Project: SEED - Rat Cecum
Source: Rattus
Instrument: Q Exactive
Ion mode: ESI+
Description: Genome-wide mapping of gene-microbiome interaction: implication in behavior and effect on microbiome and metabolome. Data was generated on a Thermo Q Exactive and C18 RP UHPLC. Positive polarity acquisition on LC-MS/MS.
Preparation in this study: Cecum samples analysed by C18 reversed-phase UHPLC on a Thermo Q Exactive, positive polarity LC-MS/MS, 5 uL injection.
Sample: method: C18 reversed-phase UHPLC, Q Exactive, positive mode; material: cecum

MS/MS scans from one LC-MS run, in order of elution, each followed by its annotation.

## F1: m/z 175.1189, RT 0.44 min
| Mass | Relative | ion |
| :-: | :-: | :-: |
| 70.0654 | 100 | C4H8N+ |
| 175.1187 | 70 | C6H15N4O2+ (precursor) |
| 116.0705 | 61 | C5H10NO2+ from *CCCC(N)C(=O)O |
| 60.0560 | 59 |  |
| 130.0972 | 25 | C5H12N3O+ (loss of CH3NO) |
| 158.0922 | 19 | C6H12N3O2+ (loss of NH3) |
| 72.0810 | 11 | C4H10N+ |
| 112.0867 | 6 | C5H10N3+ (loss of CH5NO2) |
| 157.1081 | 4 | C6H13N4O+ (loss of H2O) |
| 158.0806 | 4 |  |
| 87.0439 | 4 |  |
| 98.0597 | 4 | C5H8NO+ (loss of CH7N3O) |
| 84.0808 | 2 |  |
| 159.0767 | 2 |  |
| 130.0322 | 2 |  |
| 112.0752 | 2 |  |
| 86.0600 | 2 |  |
| 133.9277 | 2 |  |
| 113.0708 | 2 | C5H9N2O+ (loss of CH6N2O) |
| 86.0960 | 1 |  |
| 151.9376 | 1 |  |
| 56.9650 | 1 |  |
| 71.0494 | 1 | C4H7O+ |
| 128.9851 | 1 |  |
| 132.9583 | 1 |  |
| 101.0590 | 1 |  |
| 57.0452 | 1 |  |
| 115.0862 | 1 | C5H11N2O+ (loss of CH4N2O) |
| 114.0548 | 1 |  |
| 128.0524 | 1 |  |
| 84.0442 | 1 |  |
| 84.9595 | 1 |  |
| 71.0687 | 1 |  |
| 156.1011 | 1 |  |
| 156.9796 | 1 |  |
| 126.0909 | 1 |  |
-> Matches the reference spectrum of Arginine. Formula C6H14N4O2, ion [M+H]+, structure N=C(N)NCCCC(N)C(=O)O. Regioisomers cannot be ruled out by MS2.

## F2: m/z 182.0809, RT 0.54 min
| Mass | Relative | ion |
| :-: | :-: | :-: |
| 136.0757 | 100 | C8H10NO+ (loss of CH2O2) |
| 165.0540 | 41 | C9H9O3+ (loss of NH3) |
| 123.0440 | 38 | C7H7O2+ (loss of C2H5NO) |
| 182.0810 | 23 | C9H12NO3+ (precursor) |
| 119.0488 | 20 | C8H7O+ (loss of CH5NO2) |
| 147.0437 | 18 | C9H7O2+ (loss of H2O + NH3) |
| 113.9635 | 8 |  |
| 140.9512 | 7 |  |
| 84.0808 | 5 |  |
| 164.0699 | 5 |  |
| 128.0485 | 4 |  |
| 118.9424 | 4 |  |
| 77.9260 | 4 |  |
| 50.0491 | 3 |  |
-> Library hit: Tyrosine; C9H11NO3; [M+H]+; NC(Cc1ccc(O)cc1)C(=O)O.

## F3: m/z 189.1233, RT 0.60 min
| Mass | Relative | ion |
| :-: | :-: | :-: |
| 86.0965 | 100 | C5H12N+ |
| 132.1017 | 56 | C6H14NO2+ (loss of C2H3NO) |
| 143.1178 | 43 | C7H15N2O+ (loss of CH2O2) |
| 156.0897 | 21 |  |
| 72.0809 | 6 | C4H10N+ |
| 155.0811 | 5 | C7H11N2O2+ (loss of CH6O) |
| 100.0755 | 5 | C5H10NO+ (loss of C3H7NO2) |
| 158.0889 | 4 |  |
-> Ion C8H17N2O3+, likely [M+H]+ of C8H16N2O3; structure open. Likely class: Carboxylic acids and derivatives. Confidence 0.97.
Candidates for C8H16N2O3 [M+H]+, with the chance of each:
  Gly-Ile, CCC(C)C(NC(=O)CN)C(=O)O, p=16%
  Gly-Leu, CC(C)CC(NC(=O)CN)C(=O)O, p=12%
  something else, p=72%

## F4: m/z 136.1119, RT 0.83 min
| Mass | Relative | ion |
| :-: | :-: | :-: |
| 136.1119 | 100 | C9H14N+ (precursor) |
| 121.0883 | 7 | C8H11N+• |
| 91.0541 | 6 | C7H7+ (loss of C2H7N) |
| 117.9591 | 2 |  |
| 90.9476 | 2 |  |
| 76.9331 | 1 |  |
| 55.9348 | 1 |  |
| 69.0750 | 1 |  |
| 72.9373 | 1 |  |
| 78.9268 | 1 |  |
| 71.8767 | 1 |  |
-> Composition C9H14N+; not identified further. Confidence 1.00.

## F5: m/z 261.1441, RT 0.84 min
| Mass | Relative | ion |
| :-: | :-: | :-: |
| 86.0964 | 100 | C5H12N+ |
| 132.1017 | 47 | C6H14NO2+ |
| 84.0445 | 28 | C4H6NO+ |
| 130.0495 | 17 | C5H8NO3+ |
| 198.1118 | 12 | C10H16NO3+ (loss of CH5NO2) |
| 244.1181 | 6 | C11H18NO5+ (loss of NH3) |
| 87.0997 | 5 |  |
| 261.1457 | 4 | C11H21N2O5+ (precursor) |
| 233.0962 | 3 |  |
| 84.9600 | 3 |  |
| 140.8746 | 3 |  |
| 64.9107 | 3 |  |
| 220.9098 | 3 |  |
| 76.0256 | 3 |  |
| 92.0325 | 3 |  |
| 155.9083 | 3 |  |
-> C11H20N2O5, seen as [M+H]+. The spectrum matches gamma-Glutamylleucine, CC(C)CC(N=C(O)CCC(N)C(=O)O)C(=O)O (MSI level 2). Regioisomers cannot be ruled out by MS2.

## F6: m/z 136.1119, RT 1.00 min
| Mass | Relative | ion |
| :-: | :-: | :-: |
| 136.1119 | 100 | C9H14N+ (precursor) |
| 121.0884 | 6 | C8H11N+• |
| 91.0541 | 6 | C7H7+ (loss of C2H7N) |
| 55.9348 | 1 |  |
| 119.0488 | 1 |  |
| 76.9331 | 1 |  |
| 108.0441 | 1 |  |
| 72.9374 | 1 |  |
| 129.0770 | 1 |  |
-> Composition C9H14N+; not identified further. Confidence 1.00.

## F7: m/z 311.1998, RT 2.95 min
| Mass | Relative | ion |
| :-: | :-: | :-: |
| 311.1999 | 100 | C21H27O2+ (precursor) |
| 239.1788 | 11 | C18H23+ (loss of C3H4O2) |
| 251.1802 | 10 |  |
| 183.1158 | 8 | C14H15+ |
| 81.0702 | 8 | C6H9+ |
| 156.9423 | 6 |  |
| 169.1010 | 6 | C13H13+ |
| 257.0282 | 6 |  |
| 157.1024 | 6 |  |
| 53.9555 | 4 |  |
-> Composition C21H27O2+; not identified further. Confidence 0.96.
Candidates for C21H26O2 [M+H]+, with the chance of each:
  C=C1C=C2CCC3C(=C2CC1)C=CC1(C)C(OC(C)=O)CCC31, p=16%
  CC(=O)OC1CCC2C3=C(CCC12C)c1ccc(C)cc1CC3, p=7%
  CC12C=CC=CC1=CC=C1C2CCC2(C)C(CC(=O)O)CCC12, p=5%
  something else, p=72%

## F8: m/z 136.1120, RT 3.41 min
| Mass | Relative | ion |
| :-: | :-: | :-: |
| 136.1120 | 100 | C9H14N+ (precursor) |
| 121.0882 | 7 | C8H11N+• |
| 91.0541 | 4 | C7H7+ (loss of C2H7N) |
| 93.0699 | 1 | C7H9+ (loss of C2H5N) |
| 79.0544 | 1 | C6H7+ (loss of C3H7N) |
| 107.0850 | 1 | C8H11+ (loss of CH3N) |
-> Composition C9H14N+; not identified further. Confidence 1.00.

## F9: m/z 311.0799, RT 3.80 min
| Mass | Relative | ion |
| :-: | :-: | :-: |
| 311.0796 | 100 | C12H15N4O4S+ (precursor) |
| 156.0766 | 97 | C6H10N3O2+ from *Nc1cc(OC)nc(OC)n1 |
| 156.0115 | 58 | C6H6NO2S+ from *S(=O)(=O)c1ccc(N)cc1 |
| 108.0443 | 33 | C6H6NO+ |
| 237.0767 | 12 |  |
| 245.1031 | 11 | C12H13N4O2+ (loss of H2O2S) |
| 218.0224 | 7 | C6H8N3O4S+ from *S(=O)(=O)Nc1cc(OC)nc(OC)n1 |
| 264.0850 | 7 |  |
| 78.9801 | 6 |  |
| 252.0137 | 6 |  |
| 135.8898 | 6 |  |
| 68.0497 | 5 |  |
-> [M+H]+ of Sulfadimethoxine (C12H14N4O4S); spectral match. COc1cc(NS(=O)(=O)c2ccc(N)cc2)nc(OC)n1 A positional isomer or stereoisomer could give the same spectrum.

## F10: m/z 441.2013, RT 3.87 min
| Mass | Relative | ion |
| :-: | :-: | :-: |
| 177.0545 | 100 | C10H9O3+ |
| 265.1540 | 24 | C14H21N2O3+ |
| 145.0282 | 24 | C9H5O2+ |
| 178.0560 | 3 |  |
| 218.9123 | 3 |  |
| 117.0335 | 3 | C8H5O+ |
| 97.9562 | 2 |  |
-> [M+H]+ of C24H28N2O6. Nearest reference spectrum Diferuloyl putrescine, COc1cc(C=CC(=O)NCCCCNC(=O)C=Cc2ccc(O)c(OC)c2)ccc1O; the fit is partial, so an isomer is as likely.

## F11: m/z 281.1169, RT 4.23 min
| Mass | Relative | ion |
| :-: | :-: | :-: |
| 133.0646 | 100 | C9H9O+ |
| 263.1063 | 18 | C18H15O2+ (loss of H2O) |
| 281.1167 | 18 | C18H17O3+ (precursor) |
| 149.0597 | 9 | C9H9O2+ |
| 245.0950 | 7 | C18H13O+ (loss of 2 H2O) |
| 107.0489 | 6 | C7H7O+ |
| 134.0678 | 5 |  |
| 105.0699 | 2 |  |
| 135.0439 | 1 |  |
| 82.9451 | 1 |  |
| 225.9135 | 1 |  |
-> Composition C18H17O3+; not identified further. Confidence 0.98.

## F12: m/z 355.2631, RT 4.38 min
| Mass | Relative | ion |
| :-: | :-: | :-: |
| 355.2636 | 100 | C24H35O2+ (precursor) |
| 159.1169 | 20 | C12H15+ |
| 107.0856 | 15 | C8H11+ |
| 81.0699 | 13 | C6H9+ |
| 105.0697 | 12 | C8H9+ |
| 161.1325 | 11 | C12H17+ |
| 213.1645 | 11 | C16H21+ |
| 145.1012 | 11 | C11H13+ |
| 147.1165 | 10 | C11H15+ |
| 95.0856 | 10 | C7H11+ |
| 133.1011 | 9 | C10H13+ |
| 135.1165 | 9 | C10H15+ |
| 119.0854 | 8 | C9H11+ |
| 93.0700 | 8 | C7H9+ |
| 131.0857 | 8 | C10H11+ |
| 199.1486 | 8 | C15H19+ |
| 121.1012 | 8 | C9H13+ |
| 337.2534 | 7 | C24H33O+ (loss of H2O) |
| 157.1012 | 7 | C12H13+ |
| 227.1796 | 7 | C17H23+ |
| 109.1012 | 7 | C8H13+ |
| 173.1326 | 4 | C13H17+ |
| 171.1168 | 4 | C13H15+ |
| 175.1485 | 3 | C13H19+ |
| 201.1632 | 3 | C15H21+ |
| 79.0544 | 3 | C6H7+ |
| 245.1536 | 3 | C16H21O2+ |
| 309.2588 | 3 |  |
| 209.1333 | 3 |  |
| 215.1783 | 2 | C16H23+ |
| 273.1866 | 2 |  |
| 149.1324 | 2 | C11H17+ |
| 319.2422 | 2 | C24H31+ (loss of 2 H2O) |
| 101.0593 | 2 | C5H9O2+ |
| 254.2029 | 2 | C19H26+• |
| 241.1943 | 2 | C18H25+ |
-> Composition C24H35O2+; not identified further. Confidence 1.00.

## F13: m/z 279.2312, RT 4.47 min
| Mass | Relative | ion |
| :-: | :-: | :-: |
| 81.0700 | 100 | C6H9+ |
| 95.0855 | 77 | C7H11+ |
| 67.0545 | 66 | C5H7+ |
| 279.2315 | 64 | C18H31O2+ (precursor) |
| 109.1011 | 29 | C8H13+ |
| 149.1324 | 26 | C11H17+ |
| 113.0959 | 15 | C7H13O+ |
| 80.9478 | 14 |  |
| 85.1011 | 13 | C6H13+ |
| 93.0699 | 13 | C7H9+ |
| 123.1165 | 11 | C9H15+ |
| 137.1325 | 10 | C10H17+ |
| 147.1165 | 9 | C11H15+ |
| 79.0546 | 8 | C6H7+ |
| 55.0547 | 7 | C4H7+ |
| 69.0702 | 6 | C5H9+ |
| 143.1186 | 6 |  |
| 69.0206 | 5 |  |
-> Composition C18H31O2+; not identified further. Confidence 1.00.

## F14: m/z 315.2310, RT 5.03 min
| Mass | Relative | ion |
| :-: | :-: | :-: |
| 315.2314 | 100 | C21H31O2+ (precursor) |
| 297.2203 | 31 | C21H29O+ (loss of H2O) |
| 255.2104 | 26 | C19H27+ (loss of C2H4O2) |
| 95.0856 | 19 | C7H11+ |
| 85.0648 | 16 | C5H9O+ |
| 147.1170 | 15 | C11H15+ |
| 119.0854 | 14 | C9H11+ |
| 161.1323 | 14 | C12H17+ |
| 173.1322 | 14 | C13H17+ |
| 145.1011 | 13 | C11H13+ |
| 273.2207 | 12 | C19H29O+ (loss of C2H2O) |
| 187.1477 | 12 | C14H19+ |
| 121.1010 | 12 | C9H13+ |
| 133.1010 | 12 | C10H13+ |
| 107.0854 | 11 | C8H11+ |
| 159.1167 | 11 | C12H15+ |
| 81.0699 | 10 | C6H9+ |
| 175.1478 | 10 | C13H19+ |
| 197.1323 | 9 | C15H17+ |
| 185.1324 | 9 | C14H17+ |
| 171.1169 | 8 | C13H15+ |
| 93.0696 | 8 | C7H9+ |
| 199.1471 | 8 | C15H19+ |
| 253.1954 | 8 | C19H25+ (loss of C2H6O2) |
| 149.1324 | 8 | C11H17+ |
| 131.0851 | 7 | C10H11+ |
| 109.1008 | 7 | C8H13+ |
| 105.0699 | 4 | C8H9+ |
| 259.1682 | 4 | C17H23O2+ (loss of C4H8) |
| 135.1165 | 4 | C10H15+ |
| 153.0903 | 3 | C9H13O2+ |
| 183.1164 | 3 | C14H15+ |
| 123.0804 | 3 | C8H11O+ |
| 269.2252 | 3 | C20H29+ (loss of CH2O2) |
| 157.1006 | 3 | C12H13+ |
| 279.2099 | 3 | C21H27+ (loss of 2 H2O) |
-> Composition C21H31O2+; not identified further. Confidence 1.00.
Candidates, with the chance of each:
  5beta-pregn-11-ene-3,20-dione, CC(=O)C1CCC2C3CCC4CC(=O)CCC4(C)C3C=CC12C as [M+H]+, p=37%
  5beta-dihydrodeoxycorticosterone, CC12CCC(=O)CC1CCC1C2CCC2(C)C(C(=O)CO)CCC12 as [M+H-H2O]+, p=4%
  something else, p=59%

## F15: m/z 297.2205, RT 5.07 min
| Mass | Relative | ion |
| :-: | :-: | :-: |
| 297.2206 | 100 | C21H29O+ (precursor) |
| 85.0648 | 67 | C5H9O+ |
| 223.1481 | 21 | C17H19+ (loss of C4H10O) |
| 241.1583 | 20 | C17H21O+ (loss of C4H8) |
| 279.2100 | 18 | C21H27+ (loss of H2O) |
| 253.1942 | 14 | C19H25+ (loss of C2H4O) |
| 95.0854 | 13 | C7H11+ |
| 183.1168 | 12 | C14H15+ |
| 159.1168 | 10 | C12H15+ |
| 197.1323 | 10 | C15H17+ |
| 171.1163 | 9 | C13H15+ |
| 239.1793 | 8 | C18H23+ (loss of C3H6O) |
| 227.1435 | 8 | C16H19O+ (loss of C5H10) |
| 145.1012 | 8 | C11H13+ |
| 157.1011 | 7 | C12H13+ |
| 121.1015 | 7 | C9H13+ |
| 209.1323 | 7 | C16H17+ (loss of C5H12O) |
| 237.1636 | 6 | C18H21+ (loss of C3H8O) |
| 232.9272 | 6 |  |
| 169.1012 | 5 | C13H13+ |
| 173.1321 | 5 | C13H17+ |
| 107.0854 | 5 | C8H11+ |
| 131.0853 | 5 | C10H11+ |
| 69.0700 | 5 | C5H9+ |
| 185.1322 | 4 | C14H17+ |
| 189.1275 | 4 | C13H17O+ |
| 155.0860 | 4 | C12H11+ |
| 255.1748 | 4 | C18H23O+ (loss of C3H6) |
| 213.1631 | 4 | C16H21+ (loss of C5H8O) |
| 133.1009 | 4 | C10H13+ |
| 93.0700 | 3 | C7H9+ |
| 211.1484 | 3 | C16H19+ (loss of C5H10O) |
| 119.0851 | 3 | C9H11+ |
| 147.1167 | 3 | C11H15+ |
| 199.1477 | 3 | C15H19+ (loss of C6H10O) |
| 109.1011 | 2 |  |
-> Composition C21H29O+; not identified further. Confidence 0.96.

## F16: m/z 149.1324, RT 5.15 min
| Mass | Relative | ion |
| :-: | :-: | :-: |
| 149.1324 | 100 | C11H17+ (precursor) |
| 93.0698 | 63 | C7H9+ (loss of C4H8) |
| 107.0854 | 42 | C8H11+ (loss of C3H6) |
| 81.0698 | 31 | C6H9+ (loss of C5H8) |
| 121.1010 | 22 | C9H13+ (loss of C2H4) |
| 79.0543 | 13 | C6H7+ (loss of C5H10) |
| 121.0281 | 11 |  |
| 67.0545 | 5 | C5H7+ (loss of C6H10) |
| 91.0543 | 4 | C7H7+ (loss of C4H10) |
| 131.0850 | 3 |  |
| 105.0698 | 3 | C8H9+ (loss of C3H8) |
| 69.0702 | 2 |  |
| 65.0312 | 2 |  |
-> Composition C11H17+; not identified further. Confidence 1.00.

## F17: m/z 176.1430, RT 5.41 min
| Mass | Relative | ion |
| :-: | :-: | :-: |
| 176.1429 | 100 | C12H18N+ (precursor) |
| 134.0961 | 26 | C9H12N+ (loss of C3H6) |
| 95.0856 | 17 | C7H11+ (loss of C5H7N) |
| 121.1012 | 16 | C9H13+ (loss of C3H5N) |
| 107.0854 | 8 | C8H11+ (loss of C4H7N) |
| 135.0434 | 7 |  |
| 93.0696 | 6 | C7H9+ (loss of C5H9N) |
| 133.1005 | 5 | C10H13+ (loss of C2H5N) |
| 135.1164 | 5 | C10H15+ (loss of C2H3N) |
| 151.0501 | 5 |  |
| 149.1322 | 4 | C11H17+ (loss of HCN) |
| 93.0772 | 4 |  |
| 105.0693 | 4 | C8H9+ (loss of C4H9N) |
| 65.9599 | 3 |  |
| 60.9993 | 3 |  |
-> Composition C12H18N+; not identified further. Confidence 0.99.

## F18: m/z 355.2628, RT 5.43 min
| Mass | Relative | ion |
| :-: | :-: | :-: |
| 309.2568 | 100 | C23H33+ (loss of CH2O2) |
| 355.2628 | 79 | C24H35O2+ (precursor) |
| 145.1010 | 57 | C11H13+ |
| 149.1324 | 22 | C11H17+ |
| 310.2602 | 14 |  |
| 337.2519 | 11 | C24H33O+ (loss of H2O) |
| 199.1478 | 10 | C15H19+ |
| 147.1167 | 9 | C11H15+ |
| 213.1633 | 7 | C16H21+ |
| 159.1168 | 7 | C12H15+ |
| 107.0854 | 6 | C8H11+ |
| 245.1532 | 6 | C16H21O2+ |
| 109.1010 | 6 | C8H13+ |
| 95.0854 | 6 | C7H11+ |
| 215.1795 | 5 | C16H23+ |
| 81.0700 | 5 | C6H9+ |
| 133.1010 | 5 | C10H13+ |
| 201.1634 | 5 | C15H21+ |
| 161.1320 | 5 | C12H17+ |
| 227.1789 | 5 | C17H23+ |
| 119.0854 | 5 | C9H11+ |
| 121.1009 | 4 | C9H13+ |
| 259.1690 | 4 | C17H23O2+ (loss of C7H12) |
| 163.1479 | 4 | C12H19+ |
| 185.1326 | 4 |  |
| 135.1166 | 4 |  |
| 146.1044 | 3 |  |
| 105.0696 | 3 |  |
| 93.0699 | 3 |  |
| 131.0855 | 3 |  |
| 67.0545 | 3 |  |
| 173.1324 | 3 |  |
| 319.2414 | 3 |  |
| 187.1473 | 3 |  |
| 83.0856 | 2 |  |
| 227.1445 | 2 |  |
-> Composition C24H35O2+; not identified further. Confidence 1.00.
